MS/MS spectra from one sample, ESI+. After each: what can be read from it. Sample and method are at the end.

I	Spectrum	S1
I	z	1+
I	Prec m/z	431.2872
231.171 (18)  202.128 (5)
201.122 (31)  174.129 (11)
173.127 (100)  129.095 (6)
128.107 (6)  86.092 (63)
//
Likely formula C20H38N4O6 ([M+H]+, ion C20H39N4O6+). RT 3.9 min.
Assigned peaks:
  128.107: C7H14NO+
  173.127: C8H17N2O2+
  201.122: C9H17N2O3+
  231.171: C11H23N2O3+

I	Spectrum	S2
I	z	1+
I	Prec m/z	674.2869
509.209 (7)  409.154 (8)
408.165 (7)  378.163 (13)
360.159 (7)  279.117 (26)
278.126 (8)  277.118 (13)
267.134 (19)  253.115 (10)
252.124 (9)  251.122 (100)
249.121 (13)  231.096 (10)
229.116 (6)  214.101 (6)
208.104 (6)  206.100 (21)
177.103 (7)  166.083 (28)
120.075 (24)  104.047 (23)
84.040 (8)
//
Likely formula C32H43N5O9S ([M+H]+, ion C32H44N5O9S+). RT 4.2 min.
Structure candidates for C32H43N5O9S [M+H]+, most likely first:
  CSCCC(N)C(=O)NC(Cc1ccccc1)C(=O)NC(CCC(=O)O)C(=O)NC(C(=O)NC(Cc1ccccc1)C(=O)O)C(C)O (in silico), p=0.18
  none of these, p=0.82
Assigned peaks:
  120.075: C3H10N3O2+
  177.103: C10H13N2O+
  277.118: C14H17N2O4+

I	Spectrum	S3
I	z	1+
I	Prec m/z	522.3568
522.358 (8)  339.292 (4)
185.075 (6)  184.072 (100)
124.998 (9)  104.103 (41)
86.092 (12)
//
LPC 18:1, C26H52NO7P, [M+H]+ (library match). RT 8.0 min.
Assigned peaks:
  184.072: C5H15NO4P+
  522.358: C26H53NO7P+ precursor

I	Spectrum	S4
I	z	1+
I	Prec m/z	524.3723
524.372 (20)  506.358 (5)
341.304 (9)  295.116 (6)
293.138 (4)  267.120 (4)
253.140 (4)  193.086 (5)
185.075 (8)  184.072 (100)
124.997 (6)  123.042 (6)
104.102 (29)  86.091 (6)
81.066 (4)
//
Composition C26H55NO7P+; not identified further. RT 8.5 min.
Assigned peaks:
  184.072: C5H15NO4P+
  193.086: C11H13O3+
  341.304: C21H41O3+ loss of C5H14NO4P
  506.358: C26H53NO6P+ loss of H2O
  524.372: C26H55NO7P+ precursor

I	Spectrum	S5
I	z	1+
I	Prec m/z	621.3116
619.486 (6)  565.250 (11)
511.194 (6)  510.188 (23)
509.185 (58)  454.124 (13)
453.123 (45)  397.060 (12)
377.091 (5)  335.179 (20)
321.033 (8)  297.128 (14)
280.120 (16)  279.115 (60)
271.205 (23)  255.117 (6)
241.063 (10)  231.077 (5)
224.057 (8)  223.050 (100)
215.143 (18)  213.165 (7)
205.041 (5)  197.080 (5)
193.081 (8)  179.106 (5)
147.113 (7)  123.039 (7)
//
Likely formula C33H50O7P2 ([M+H]+, ion C33H51O7P2+). Likely class: Benzene and substituted derivatives. RT 11.2 min.
Structure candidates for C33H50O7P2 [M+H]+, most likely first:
  CC(C)(C)c1ccc(OP2OCC3(CO2)COP(=O)(Oc2ccc(C(C)(C)C)cc2C(C)(C)C)OC3)c(C(C)(C)C)c1, p=0.30
  CC(C)(C)c1ccc(OP2(=O)OCC3(CO2)COP(=O)(c2ccc(C(C)(C)C)cc2C(C)(C)C)OC3)c(C(C)(C)C)c1 (in silico), p=0.04
  none of these, p=0.66
Assigned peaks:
  179.106: C11H15O2+
  197.080: C10H13O4+
  213.165: C16H21+
  215.143: C15H19O+
  231.077: C10H16O4P+
  255.117: C20H15+
  271.205: C19H27O+
  297.128: C22H17O+
  377.091: C15H23O7P2+
  397.060: C17H19O7P2+
  453.123: C21H27O7P2+ loss of C12H24
  509.185: C25H35O7P2+ loss of C8H16
  565.250: C29H43O7P2+ loss of C4H8

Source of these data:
Sample origin: Homo sapiens
Acquired on: maXis
This injection: extract: ethyl acetate and methanol; clinical group: cystic fibrosis; method: Bruker maXis Impact II, C18 reversed-phase LC-MS/MS; material: sputum
Title: Longitudinal CF Sputum Samples
